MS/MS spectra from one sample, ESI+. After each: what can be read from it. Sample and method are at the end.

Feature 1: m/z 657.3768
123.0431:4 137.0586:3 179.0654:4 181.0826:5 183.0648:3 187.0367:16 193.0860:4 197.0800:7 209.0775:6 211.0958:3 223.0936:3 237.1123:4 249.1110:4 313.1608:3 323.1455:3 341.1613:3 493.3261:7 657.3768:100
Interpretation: Likely formula C39H54O7 ([M+Na]+, ion C39H54NaO7+). This ion alone may not settle the call. Estimated probability 0.92. RT = 7.2 min.
Peaks: 657.3768 C39H54NaO7+ precursor; 323.1455 C15H24NaO6+; 249.1110 C14H17O4+; 223.0936 C10H16NaO4+; 211.0958 C11H15O4+; 197.0800 C10H13O4+; 193.0860 C11H13O3+; 187.0367 C9H8NaO3+; 183.0648 C9H11O4+; 181.0826 C8H14NaO3+

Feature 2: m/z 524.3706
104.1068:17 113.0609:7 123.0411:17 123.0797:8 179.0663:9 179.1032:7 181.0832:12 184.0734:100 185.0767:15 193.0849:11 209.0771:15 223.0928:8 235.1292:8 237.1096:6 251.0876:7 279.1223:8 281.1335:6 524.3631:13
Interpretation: Lipid: LPC 18:0 (C26H54NO7P, [M+H]+). RT = 7.7 min.
Peaks: 193.0849 C11H13O3+; 184.0734 C5H15NO4P+; 123.0797 C8H11O+; 104.1068 C5H14NO+

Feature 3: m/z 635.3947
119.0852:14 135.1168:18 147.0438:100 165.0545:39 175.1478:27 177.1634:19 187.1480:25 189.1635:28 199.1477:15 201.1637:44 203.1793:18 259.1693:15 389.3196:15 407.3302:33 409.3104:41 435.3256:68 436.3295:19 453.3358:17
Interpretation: Likely formula C39H54O7 ([M+H]+, ion C39H55O7+). Estimated probability 0.98. RT = 7.2 min.
Peaks: 453.3358 C30H45O3+; 435.3256 C30H43O2+; 409.3104 C28H41O2+; 407.3302 C29H43O+; 389.3196 C29H41+; 259.1693 C17H23O2+; 203.1793 C15H23+; 201.1637 C15H21+; 199.1477 C15H19+; 189.1635 C14H21+; 187.1480 C14H19+; 177.1634 C13H21+; 175.1478 C13H19+; 165.0545 C9H9O3+; 147.0438 C9H7O2+; 135.1168 C10H15+; 119.0852 C9H11+

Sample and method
Source given for the study: food metagenome
Acquired on: maXis
Material: food and beverage
Method: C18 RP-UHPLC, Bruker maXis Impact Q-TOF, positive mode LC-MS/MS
Extract: ethanol
Data set: Global Foodomics dataset 3500
Tags: food
